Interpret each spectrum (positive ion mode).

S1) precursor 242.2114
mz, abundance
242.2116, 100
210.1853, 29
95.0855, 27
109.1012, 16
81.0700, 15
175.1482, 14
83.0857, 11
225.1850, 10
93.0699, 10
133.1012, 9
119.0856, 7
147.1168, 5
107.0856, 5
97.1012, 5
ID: Composition C14H28NO2+; not identified further. Estimated probability 1.00. Retention 9.4 min.
Fragment ions: 81.0700 = C6H9+; 83.0857 = C6H11+; 93.0699 = C7H9+; 95.0855 = C7H11+; 97.1012 = C7H13+; 107.0856 = C8H11+; 109.1012 = C8H13+; 119.0856 = C9H11+; 133.1012 = C10H13+; 147.1168 = C11H15+ (C3H13NO2 lost); 175.1482 = C13H19+ (CH9NO2 lost); 210.1853 = C13H24NO+ (CH4O lost); 225.1850 = C14H25O2+ (NH3 lost); 242.2116 = precursor

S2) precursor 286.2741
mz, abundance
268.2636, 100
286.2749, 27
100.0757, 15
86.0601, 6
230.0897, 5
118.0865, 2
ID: Likely formula C17H35NO2 ([M+H]+, ion C17H36NO2+). Estimated probability 0.88. Retention 9.6 min.
Fragment ions: 86.0601 = C4H8NO+; 100.0757 = C5H10NO+; 268.2636 = C17H34NO+ (H2O lost); 286.2749 = precursor

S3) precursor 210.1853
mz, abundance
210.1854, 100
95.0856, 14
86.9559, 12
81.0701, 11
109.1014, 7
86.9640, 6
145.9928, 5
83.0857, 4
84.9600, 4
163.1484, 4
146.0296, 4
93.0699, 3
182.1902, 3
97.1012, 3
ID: Composition C13H24NO+; not identified further. Estimated probability 1.00. Retention 9.1 min.
Fragment ions: 81.0701 = C6H9+; 83.0857 = C6H11+; 93.0699 = C7H9+; 95.0856 = C7H11+; 97.1012 = C7H13+; 109.1014 = C8H13+; 163.1484 = C12H19+ (CH5NO lost); 182.1902 = C12H24N+ (CO lost); 210.1854 = precursor

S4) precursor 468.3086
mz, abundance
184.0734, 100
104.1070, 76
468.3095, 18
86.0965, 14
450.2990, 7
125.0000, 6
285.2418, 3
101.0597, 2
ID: Level 3: LPC 14:0 | C22H46NO7P | [M+H]+. Retention 9.7 min.
Fragment ions: 86.0965 = C5H12N+; 104.1070 = C5H14NO+; 125.0000 = C2H6O4P+; 184.0734 = C5H15NO4P+; 450.2990 = C22H45NO6P+ (H2O lost); 468.3095 = precursor

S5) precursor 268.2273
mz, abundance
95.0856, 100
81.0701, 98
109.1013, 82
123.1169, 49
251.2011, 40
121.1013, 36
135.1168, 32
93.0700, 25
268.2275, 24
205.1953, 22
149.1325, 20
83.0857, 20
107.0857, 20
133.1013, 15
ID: Composition C16H30NO2+; not identified further. Estimated probability 0.97. Retention 9.8 min.
Fragment ions: 81.0701 = C6H9+; 83.0857 = C6H11+; 93.0700 = C7H9+; 95.0856 = C7H11+; 107.0857 = C8H11+; 109.1013 = C8H13+; 121.1013 = C9H13+; 123.1169 = C9H15+; 133.1013 = C10H13+; 135.1168 = C10H15+; 149.1325 = C11H17+; 205.1953 = C15H25+ (CH5NO2 lost); 251.2011 = C16H27O2+ (NH3 lost); 268.2275 = precursor

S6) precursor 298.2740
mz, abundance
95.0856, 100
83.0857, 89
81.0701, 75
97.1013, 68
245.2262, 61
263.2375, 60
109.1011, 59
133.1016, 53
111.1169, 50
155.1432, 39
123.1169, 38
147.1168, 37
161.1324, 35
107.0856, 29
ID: Composition C18H36NO2+; not identified further. Likely class: Fatty Acyls. Estimated probability 1.00. Retention 9.4 min.
Fragment ions: 81.0701 = C6H9+; 83.0857 = C6H11+; 95.0856 = C7H11+; 97.1013 = C7H13+; 107.0856 = C8H11+; 109.1011 = C8H13+; 111.1169 = C8H15+; 123.1169 = C9H15+; 133.1016 = C10H13+; 147.1168 = C11H15+; 155.1432 = C10H19O+; 161.1324 = C12H17+; 245.2262 = C18H29+ (2 H2O + NH3 lost); 263.2375 = C18H31O+ (H2O + NH3 lost)

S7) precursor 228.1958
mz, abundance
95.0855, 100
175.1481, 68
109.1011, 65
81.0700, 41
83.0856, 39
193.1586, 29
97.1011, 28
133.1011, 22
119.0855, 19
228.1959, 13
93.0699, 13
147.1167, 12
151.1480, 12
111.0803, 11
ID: Composition C13H26NO2+; not identified further. Likely class: Fatty Acyls. Estimated probability 1.00. Retention 8.3 min.
Fragment ions: 81.0700 = C6H9+; 83.0856 = C6H11+; 93.0699 = C7H9+; 95.0855 = C7H11+; 97.1011 = C7H13+; 109.1011 = C8H13+; 111.0803 = C7H11O+; 119.0855 = C9H11+; 133.1011 = C10H13+ (C3H13NO2 lost); 147.1167 = C11H15+ (C2H11NO2 lost); 151.1480 = C11H19+ (C2H7NO2 lost); 175.1481 = C13H19+ (2 H2O + NH3 lost); 193.1586 = C13H21O+ (H2O + NH3 lost); 228.1959 = precursor

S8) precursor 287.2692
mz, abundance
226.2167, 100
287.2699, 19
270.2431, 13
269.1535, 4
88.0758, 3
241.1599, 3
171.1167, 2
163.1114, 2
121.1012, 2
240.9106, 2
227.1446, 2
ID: Likely formula C16H34N2O2 ([M+H]+, ion C16H35N2O2+). Estimated probability 0.98. Retention 8.5 min.
Possible structures for C16H34N2O2 [M+H]+ (probability): N-[2-(2-hydroxyethylamino)ethyl]dodecanamide, CCCCCCCCCCCC(=O)NCCNCCO 0.46; none of these 0.54
Fragment ions: 226.2167 = C14H28NO+ (C2H7NO lost); 270.2431 = C16H32NO2+ (NH3 lost); 287.2699 = precursor

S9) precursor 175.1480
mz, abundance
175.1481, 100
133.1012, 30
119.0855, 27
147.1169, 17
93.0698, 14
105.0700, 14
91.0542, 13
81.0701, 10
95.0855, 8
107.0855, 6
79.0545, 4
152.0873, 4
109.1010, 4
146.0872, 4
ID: Composition C13H19+; not identified further. Estimated probability 1.00. Retention 8.2 min.
Possible structures for C13H20O [M+H-H2O]+ (probability): 2,5,5-trimethyl-1,3,6,7-tetrahydronaphthalen-2-ol, CC1(O)CC=C2C(=CCCC2(C)C)C1 0.12; CC1=CC2=CC(O)CC(C)(C)C2CC1 (in silico) 0.03; none of these 0.85
Fragment ions: 79.0545 = C6H7+ (C7H12 lost); 81.0701 = C6H9+ (C7H10 lost); 91.0542 = C7H7+ (C6H12 lost); 93.0698 = C7H9+ (C6H10 lost); 95.0855 = C7H11+ (C6H8 lost); 105.0700 = C8H9+ (C5H10 lost); 107.0855 = C8H11+ (C5H8 lost); 109.1010 = C8H13+ (C5H6 lost); 119.0855 = C9H11+ (C4H8 lost); 133.1012 = C10H13+ (C3H6 lost); 147.1169 = C11H15+ (C2H4 lost); 175.1481 = precursor

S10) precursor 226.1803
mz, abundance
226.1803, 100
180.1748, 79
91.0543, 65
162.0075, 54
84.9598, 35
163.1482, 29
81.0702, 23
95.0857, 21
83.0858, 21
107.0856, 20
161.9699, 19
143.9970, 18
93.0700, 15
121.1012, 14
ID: Composition C13H24NO2+; not identified further. Estimated probability 1.00. Retention 9.1 min.
Possible structures (probability): 13-amino-13-oxotridecanoic acid, NC(=O)CCCCCCCCCCCC(=O)O as [M+H-H2O]+ (in silico) 0.07; 12-cyanododecanoic acid, N#CCCCCCCCCCCCC(=O)O as [M+H]+ 0.04; none of these 0.89
Fragment ions: 81.0702 = C6H9+; 83.0858 = C6H11+; 91.0543 = C7H7+; 93.0700 = C7H9+; 95.0857 = C7H11+; 107.0856 = C8H11+; 121.1012 = C9H13+; 163.1482 = C12H19+ (CH5NO2 lost); 180.1748 = C12H22N+ (CH2O2 lost); 226.1803 = precursor

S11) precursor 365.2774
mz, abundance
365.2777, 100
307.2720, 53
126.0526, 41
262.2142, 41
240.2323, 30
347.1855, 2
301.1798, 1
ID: [M+Na]+ of C19H38N2O3: Lauramidopropyl betaine, CCCCCCCCCCCC(=O)NCCC[N+](C)(C)CC(=O)[O-], or an isomer much like it. Likely class: Carboxylic acids and derivatives. Estimated probability 0.94. Retention 8.6 min.
Possible structures for C19H38N2O3 [M+Na]+ (probability): Lauramidopropyl betaine, CCCCCCCCCCCC(=O)NCCC[N+](C)(C)CC(=O)[O-] 0.94; none of these 0.06
Fragment ions: 126.0526 = C4H9NNaO2+; 240.2323 = C15H30NO+; 262.2142 = C15H29NNaO+; 307.2720 = C17H36N2NaO+ (C2H2O2 lost); 365.2777 = precursor

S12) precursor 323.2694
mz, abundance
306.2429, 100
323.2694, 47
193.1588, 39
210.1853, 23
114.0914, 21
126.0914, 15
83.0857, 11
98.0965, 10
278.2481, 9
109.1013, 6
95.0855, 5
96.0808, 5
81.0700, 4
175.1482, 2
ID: Composition C19H35N2O2+; not identified further. Estimated probability 0.96. Retention 9.4 min.
Fragment ions: 81.0700 = C6H9+; 83.0857 = C6H11+; 95.0855 = C7H11+; 96.0808 = C6H10N+; 98.0965 = C6H12N+; 109.1013 = C8H13+; 114.0914 = C6H12NO+; 126.0914 = C7H12NO+; 193.1588 = C13H21O+; 210.1853 = C13H24NO+; 278.2481 = C18H32NO+ (CH3NO lost); 306.2429 = C19H32NO2+ (NH3 lost); 323.2694 = precursor

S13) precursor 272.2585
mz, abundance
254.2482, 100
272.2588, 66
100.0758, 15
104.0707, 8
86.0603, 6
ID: Likely formula C16H33NO2 ([M+H]+, ion C16H34NO2+). Estimated probability 0.80. Retention 9.2 min.
Possible structures for C16H33NO2 [M+H]+ (probability): CCCCCCCCCCCCN1CCOC(O)C1 (in silico) 0.11; none of these 0.89
Fragment ions: 86.0603 = C4H8NO+; 100.0758 = C5H10NO+; 104.0707 = C4H10NO2+; 254.2482 = C16H32NO+ (H2O lost); 272.2588 = precursor

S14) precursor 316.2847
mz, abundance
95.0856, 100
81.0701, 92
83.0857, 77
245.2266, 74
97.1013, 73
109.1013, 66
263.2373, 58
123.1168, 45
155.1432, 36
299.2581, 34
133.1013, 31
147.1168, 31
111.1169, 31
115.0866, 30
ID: Composition C18H38NO3+; not identified further. Estimated probability 1.00. Retention 9.5 min.
Fragment ions: 81.0701 = C6H9+; 83.0857 = C6H11+; 95.0856 = C7H11+; 97.1013 = C7H13+; 109.1013 = C8H13+; 111.1169 = C8H15+; 123.1168 = C9H15+; 133.1013 = C10H13+; 147.1168 = C11H15+; 155.1432 = C10H19O+; 245.2266 = C18H29+ (H9NO3 lost); 263.2373 = C18H31O+ (2 H2O + NH3 lost); 299.2581 = C18H35O3+ (NH3 lost)

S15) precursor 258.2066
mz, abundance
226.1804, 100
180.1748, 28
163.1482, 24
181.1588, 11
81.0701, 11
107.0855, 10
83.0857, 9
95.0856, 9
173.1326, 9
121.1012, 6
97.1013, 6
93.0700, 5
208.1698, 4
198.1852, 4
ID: Composition C14H28NO3+; not identified further. Likely class: Fatty Acyls. Estimated probability 1.00. Retention 9.1 min.
Fragment ions: 81.0701 = C6H9+; 83.0857 = C6H11+; 93.0700 = C7H9+; 95.0856 = C7H11+; 97.1013 = C7H13+; 107.0855 = C8H11+; 121.1012 = C9H13+; 163.1482 = C12H19+ (C2H9NO3 lost); 173.1326 = C13H17+ (CH11NO3 lost); 180.1748 = C12H22N+ (C2H6O3 lost); 181.1588 = C12H21O+ (C2H7NO2 lost); 198.1852 = C12H24NO+ (C2H4O2 lost); 208.1698 = C13H22NO+ (CH6O2 lost); 226.1804 = C13H24NO2+ (CH4O lost)

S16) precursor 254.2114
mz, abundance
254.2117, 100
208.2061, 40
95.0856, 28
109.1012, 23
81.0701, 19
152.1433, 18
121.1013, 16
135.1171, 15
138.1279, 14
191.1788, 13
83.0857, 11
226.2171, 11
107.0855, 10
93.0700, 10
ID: Composition C15H28NO2+; not identified further. Estimated probability 0.99. Retention 8.8 min.
Fragment ions: 81.0701 = C6H9+; 83.0857 = C6H11+; 93.0700 = C7H9+; 95.0856 = C7H11+; 107.0855 = C8H11+; 109.1012 = C8H13+; 121.1013 = C9H13+; 135.1171 = C10H15+; 138.1279 = C9H16N+; 152.1433 = C10H18N+; 191.1788 = C14H23+ (CH5NO2 lost); 208.2061 = C14H26N+ (CH2O2 lost); 226.2171 = C14H28NO+ (CO lost); 254.2117 = precursor

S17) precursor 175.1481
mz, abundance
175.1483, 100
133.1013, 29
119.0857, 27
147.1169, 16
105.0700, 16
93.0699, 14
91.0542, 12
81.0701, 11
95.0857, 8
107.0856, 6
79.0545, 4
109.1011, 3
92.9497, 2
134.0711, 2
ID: Composition C13H19+; not identified further. Estimated probability 1.00. Retention 9.4 min.
Fragment ions: 79.0545 = C6H7+ (C7H12 lost); 81.0701 = C6H9+ (C7H10 lost); 91.0542 = C7H7+ (C6H12 lost); 93.0699 = C7H9+ (C6H10 lost); 95.0857 = C7H11+ (C6H8 lost); 105.0700 = C8H9+ (C5H10 lost); 107.0856 = C8H11+ (C5H8 lost); 109.1011 = C8H13+ (C5H6 lost); 119.0857 = C9H11+ (C4H8 lost); 133.1013 = C10H13+ (C3H6 lost); 147.1169 = C11H15+ (C2H4 lost); 175.1483 = precursor

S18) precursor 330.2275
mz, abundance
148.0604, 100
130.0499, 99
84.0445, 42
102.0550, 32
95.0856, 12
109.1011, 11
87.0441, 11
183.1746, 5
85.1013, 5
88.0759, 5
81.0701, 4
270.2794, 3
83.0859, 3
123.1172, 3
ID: Level 2: glutamate dodecanoic acid | C17H31NO5 | [M+H]+ | C(CCCCCCC)CCCC(=O)NC(CCC(=O)O)C(=O)O The spectrum does not place double bonds or branches. Retention 9.7 min.
Fragment ions: 81.0701 = C6H9+; 83.0859 = C6H11+; 84.0445 = C4H6NO+; 85.1013 = C6H13+; 95.0856 = C7H11+; 102.0550 = C4H8NO2+; 109.1011 = C8H13+; 123.1172 = C9H15+; 130.0499 = C5H8NO3+; 148.0604 = C5H10NO4+; 183.1746 = C12H23O+

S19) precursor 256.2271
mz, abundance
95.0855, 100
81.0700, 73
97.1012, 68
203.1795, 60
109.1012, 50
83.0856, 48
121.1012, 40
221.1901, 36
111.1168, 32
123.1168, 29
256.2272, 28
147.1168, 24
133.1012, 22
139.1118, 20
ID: Composition C15H30NO2+; not identified further. Estimated probability 0.99. Retention 9.7 min.
Fragment ions: 81.0700 = C6H9+; 83.0856 = C6H11+; 95.0855 = C7H11+; 97.1012 = C7H13+; 109.1012 = C8H13+; 111.1168 = C8H15+; 121.1012 = C9H13+; 123.1168 = C9H15+; 133.1012 = C10H13+; 139.1118 = C9H15O+; 203.1795 = C15H23+ (2 H2O + NH3 lost); 221.1901 = C15H25O+ (H2O + NH3 lost); 256.2272 = precursor

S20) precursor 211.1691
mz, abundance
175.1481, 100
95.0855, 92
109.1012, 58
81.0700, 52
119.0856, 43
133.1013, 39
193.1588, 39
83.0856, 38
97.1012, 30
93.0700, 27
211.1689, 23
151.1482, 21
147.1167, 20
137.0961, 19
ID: Level 3: related to the [M+H-H2O]+ ion of 3-hydroxylauric acid, CCCCCCCCCC(O)CC(=O)O, with +C (+12.0000 Da). That gives C13H23O2+. The formula is firmer than the structure. Retention 8.2 min.
Fragment ions: 81.0700 = C6H9+; 83.0856 = C6H11+; 93.0700 = C7H9+; 95.0855 = C7H11+; 97.1012 = C7H13+; 109.1012 = C8H13+; 133.1013 = C10H13+ (C3H10O2 lost); 137.0961 = C9H13O+ (C4H10O lost); 147.1167 = C11H15+ (C2H8O2 lost); 151.1482 = C11H19+ (C2H4O2 lost); 175.1481 = C13H19+ (2 H2O lost); 193.1588 = C13H21O+ (H2O lost); 211.1689 = precursor

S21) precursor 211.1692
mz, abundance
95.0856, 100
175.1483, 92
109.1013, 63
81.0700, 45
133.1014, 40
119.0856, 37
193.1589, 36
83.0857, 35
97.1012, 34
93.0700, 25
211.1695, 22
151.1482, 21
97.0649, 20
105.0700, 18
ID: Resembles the [M+H-H2O]+ spectrum of 3-hydroxylauric acid (CCCCCCCCCC(O)CC(=O)O, m/z 199.1693); the precursor differs by +C. Ion formula C13H23O2+. The formula is firmer than the structure. Retention 9.4 min.
Fragment ions: 81.0700 = C6H9+; 83.0857 = C6H11+; 93.0700 = C7H9+; 95.0856 = C7H11+; 97.0649 = C6H9O+; 97.1012 = C7H13+; 105.0700 = C8H9+; 109.1013 = C8H13+; 133.1014 = C10H13+ (C3H10O2 lost); 151.1482 = C11H19+ (C2H4O2 lost); 175.1483 = C13H19+ (2 H2O lost); 193.1589 = C13H21O+ (H2O lost); 211.1695 = precursor

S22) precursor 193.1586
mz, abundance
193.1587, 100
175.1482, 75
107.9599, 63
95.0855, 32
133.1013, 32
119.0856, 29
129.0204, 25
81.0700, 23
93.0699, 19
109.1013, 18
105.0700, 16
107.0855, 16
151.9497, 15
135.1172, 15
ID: Composition C13H21O+; not identified further. Possibly formed in the source. Estimated probability 1.00. Retention 8.1 min.
Fragment ions: 81.0700 = C6H9+; 93.0699 = C7H9+; 95.0855 = C7H11+ (C6H10O lost); 105.0700 = C8H9+ (C5H12O lost); 107.0855 = C8H11+ (C5H10O lost); 109.1013 = C8H13+ (C5H8O lost); 119.0856 = C9H11+ (C4H10O lost); 133.1013 = C10H13+ (C3H8O lost); 135.1172 = C10H15+ (C3H6O lost); 175.1482 = C13H19+ (H2O lost); 193.1587 = precursor

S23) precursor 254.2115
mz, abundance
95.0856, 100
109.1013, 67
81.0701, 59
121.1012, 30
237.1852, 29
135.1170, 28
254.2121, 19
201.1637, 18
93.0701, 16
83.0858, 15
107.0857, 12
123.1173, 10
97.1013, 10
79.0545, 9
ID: Composition C15H28NO2+; not identified further. Estimated probability 0.97. Retention 9.3 min.
Fragment ions: 79.0545 = C6H7+; 81.0701 = C6H9+; 83.0858 = C6H11+; 93.0701 = C7H9+; 95.0856 = C7H11+; 97.1013 = C7H13+; 107.0857 = C8H11+; 109.1013 = C8H13+; 121.1012 = C9H13+; 123.1173 = C9H15+; 135.1170 = C10H15+; 201.1637 = C15H21+ (2 H2O + NH3 lost); 237.1852 = C15H25O2+ (NH3 lost); 254.2121 = precursor

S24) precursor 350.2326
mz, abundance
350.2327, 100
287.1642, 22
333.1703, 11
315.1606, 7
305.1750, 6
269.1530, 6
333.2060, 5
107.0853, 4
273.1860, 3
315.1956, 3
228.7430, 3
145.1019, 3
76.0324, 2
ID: Composition C20H32NO4+; not identified further. This ion alone may not settle the call. Estimated probability 0.91. Retention 8.5 min.
Fragment ions: 107.0853 = C8H11+; 145.1019 = C11H13+; 269.1530 = C18H21O2+ (C2H11NO2 lost); 273.1860 = C18H25O2+ (C2H7NO2 lost); 287.1642 = C18H23O3+ (C2H9NO lost); 305.1750 = C18H25O4+ (C2H7N lost); 315.1956 = C20H27O3+ (H2O + NH3 lost); 333.2060 = C20H29O4+ (NH3 lost); 350.2327 = precursor

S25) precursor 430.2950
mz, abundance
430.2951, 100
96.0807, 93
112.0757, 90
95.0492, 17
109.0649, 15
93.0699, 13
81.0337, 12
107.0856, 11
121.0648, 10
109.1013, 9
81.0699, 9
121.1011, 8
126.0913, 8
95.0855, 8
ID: Composition C26H40NO4+; not identified further. Estimated probability 1.00. Retention 8.3 min.
Fragment ions: 81.0337 = C5H5O+; 81.0699 = C6H9+; 93.0699 = C7H9+; 95.0492 = C6H7O+; 95.0855 = C7H11+; 96.0807 = C6H10N+; 107.0856 = C8H11+; 109.0649 = C7H9O+; 109.1013 = C8H13+; 112.0757 = C6H10NO+; 121.0648 = C8H9O+; 121.1011 = C9H13+; 126.0913 = C7H12NO+; 430.2951 = precursor

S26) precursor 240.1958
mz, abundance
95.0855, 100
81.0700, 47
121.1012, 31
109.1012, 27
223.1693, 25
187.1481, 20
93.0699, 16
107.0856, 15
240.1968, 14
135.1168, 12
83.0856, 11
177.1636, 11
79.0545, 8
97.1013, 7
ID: Composition C14H26NO2+; not identified further. Estimated probability 0.99. Retention 8.6 min.
Fragment ions: 79.0545 = C6H7+; 81.0700 = C6H9+; 83.0856 = C6H11+; 93.0699 = C7H9+; 95.0855 = C7H11+; 97.1013 = C7H13+; 107.0856 = C8H11+; 109.1012 = C8H13+; 121.1012 = C9H13+; 135.1168 = C10H15+; 177.1636 = C13H21+ (CH5NO2 lost); 187.1481 = C14H19+ (2 H2O + NH3 lost); 223.1693 = C14H23O2+ (NH3 lost); 240.1968 = precursor

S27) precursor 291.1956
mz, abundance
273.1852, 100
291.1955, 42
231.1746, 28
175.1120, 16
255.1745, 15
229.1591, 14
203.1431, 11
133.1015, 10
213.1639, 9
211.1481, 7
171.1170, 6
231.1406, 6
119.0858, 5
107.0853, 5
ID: Likely formula C18H26O3 ([M+H]+, ion C18H27O3+). Estimated probability 0.97. Retention 9.1 min.
Fragment ions: 107.0853 = C8H11+; 119.0858 = C9H11+; 133.1015 = C10H13+; 171.1170 = C13H15+; 175.1120 = C12H15O+; 203.1431 = C14H19O+ (C4H8O2 lost); 211.1481 = C16H19+ (C2H8O3 lost); 213.1639 = C16H21+ (C2H6O3 lost); 229.1591 = C16H21O+ (C2H6O2 lost); 231.1746 = C16H23O+ (C2H4O2 lost); 255.1745 = C18H23O+ (2 H2O lost); 273.1852 = C18H25O2+ (H2O lost); 291.1955 = precursor

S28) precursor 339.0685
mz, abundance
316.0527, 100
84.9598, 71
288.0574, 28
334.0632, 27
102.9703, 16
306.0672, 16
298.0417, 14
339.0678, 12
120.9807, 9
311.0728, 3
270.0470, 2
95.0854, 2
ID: No confident match or formula. Retention 8.4 min.

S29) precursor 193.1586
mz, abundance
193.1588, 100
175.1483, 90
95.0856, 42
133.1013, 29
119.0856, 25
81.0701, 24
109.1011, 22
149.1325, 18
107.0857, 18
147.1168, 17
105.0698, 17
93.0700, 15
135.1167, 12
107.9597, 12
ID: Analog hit: FA 14:1 | [M+H-H2O]+ | delta -16.0313 | -CH4. Ion formula C13H21O+. Treat the relationship as a lead only. Retention 9.4 min.
Fragment ions: 81.0701 = C6H9+; 93.0700 = C7H9+; 95.0856 = C7H11+ (C6H10O lost); 105.0698 = C8H9+ (C5H12O lost); 107.0857 = C8H11+ (C5H10O lost); 109.1011 = C8H13+ (C5H8O lost); 119.0856 = C9H11+ (C4H10O lost); 133.1013 = C10H13+ (C3H8O lost); 135.1167 = C10H15+ (C3H6O lost); 147.1168 = C11H15+ (C2H6O lost); 149.1325 = C11H17+ (C2H4O lost); 175.1483 = C13H19+ (H2O lost); 193.1588 = precursor

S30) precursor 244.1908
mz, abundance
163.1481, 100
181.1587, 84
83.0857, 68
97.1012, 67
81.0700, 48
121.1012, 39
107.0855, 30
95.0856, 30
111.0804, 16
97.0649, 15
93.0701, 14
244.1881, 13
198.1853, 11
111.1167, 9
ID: Composition C13H26NO3+; not identified further. Estimated probability 1.00. Retention 8.7 min.
Fragment ions: 81.0700 = C6H9+; 83.0857 = C6H11+; 93.0701 = C7H9+; 95.0856 = C7H11+; 97.0649 = C6H9O+; 97.1012 = C7H13+; 107.0855 = C8H11+; 111.0804 = C7H11O+; 111.1167 = C8H15+; 121.1012 = C9H13+; 163.1481 = C12H19+ (CH7NO3 lost); 181.1587 = C12H21O+ (CH5NO2 lost); 198.1853 = C12H24NO+ (CH2O2 lost); 244.1881 = precursor

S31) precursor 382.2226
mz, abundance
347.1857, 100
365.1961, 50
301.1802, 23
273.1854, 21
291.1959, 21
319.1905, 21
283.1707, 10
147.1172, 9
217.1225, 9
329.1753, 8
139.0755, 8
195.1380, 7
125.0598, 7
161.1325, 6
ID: Likely formula C20H28O6 ([M+NH4]+, ion C20H32NO6+). Estimated probability 0.98. Retention 8.1 min.
Fragment ions: 125.0598 = C7H9O2+; 139.0755 = C8H11O2+; 147.1172 = C11H15+; 161.1325 = C12H17+; 195.1380 = C12H19O2+; 217.1225 = C14H17O2+; 273.1854 = C18H25O2+; 291.1959 = C18H27O3+ (C2H5NO3 lost); 301.1802 = C19H25O3+ (CH7NO3 lost); 319.1905 = C19H27O4+ (CH5NO2 lost); 329.1753 = C20H25O4+ (2 H2O + NH3 lost); 347.1857 = C20H27O5+ (H2O + NH3 lost); 365.1961 = C20H29O6+ (NH3 lost)

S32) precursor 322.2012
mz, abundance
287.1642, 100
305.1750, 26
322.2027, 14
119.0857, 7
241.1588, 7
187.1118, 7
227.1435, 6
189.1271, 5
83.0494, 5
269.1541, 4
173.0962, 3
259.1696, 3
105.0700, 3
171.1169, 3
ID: Likely formula C18H24O4 ([M+NH4]+, ion C18H28NO4+). Estimated probability 0.99. Retention 8.5 min.
Possible structures for C18H24O4 [M+NH4]+ (probability): CC1=CC(=O)C(C)(CCC(=O)O)C2C3CC4CC12CC4(C)O3 0.14; CC(C=CC1(O)C(C)=C(C2CC2)C(=O)CC1(C)C)=CC(=O)O 0.13; C=CCC1=C(C)C(O)(C=CC(C)=CC(=O)O)C(C)(C)CC1=O 0.06; CC12CCC34CC3(CC(=O)O)C(=O)CCC4C1(C)CCC2=O 0.06; none of these 0.61
Fragment ions: 83.0494 = C5H7O+; 119.0857 = C9H11+; 187.1118 = C13H15O+; 189.1271 = C13H17O+; 227.1435 = C16H19O+ (C2H9NO3 lost); 241.1588 = C17H21O+ (CH7NO3 lost); 269.1541 = C18H21O2+ (2 H2O + NH3 lost); 287.1642 = C18H23O3+ (H2O + NH3 lost); 305.1750 = C18H25O4+ (NH3 lost); 322.2027 = precursor

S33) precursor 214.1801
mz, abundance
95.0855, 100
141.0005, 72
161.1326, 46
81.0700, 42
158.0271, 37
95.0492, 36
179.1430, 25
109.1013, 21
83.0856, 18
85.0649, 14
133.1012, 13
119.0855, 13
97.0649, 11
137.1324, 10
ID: Composition C12H24NO2+; not identified further. Estimated probability 0.91. Retention 8.6 min.
Fragment ions: 81.0700 = C6H9+; 83.0856 = C6H11+; 85.0649 = C5H9O+; 95.0492 = C6H7O+; 95.0855 = C7H11+; 97.0649 = C6H9O+; 109.1013 = C8H13+; 119.0855 = C9H11+ (C3H13NO2 lost); 133.1012 = C10H13+ (C2H11NO2 lost); 137.1324 = C10H17+ (C2H7NO2 lost); 161.1326 = C12H17+ (2 H2O + NH3 lost); 179.1430 = C12H19O+ (H2O + NH3 lost)

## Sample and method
Source given for the study: environmental samples
MS platform: Q Exactive
Material: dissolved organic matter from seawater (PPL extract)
Extract: solid phase extraction (PPL), methanol
Method: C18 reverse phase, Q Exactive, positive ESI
Project: Lab ETNP 2017 and 2018
Repository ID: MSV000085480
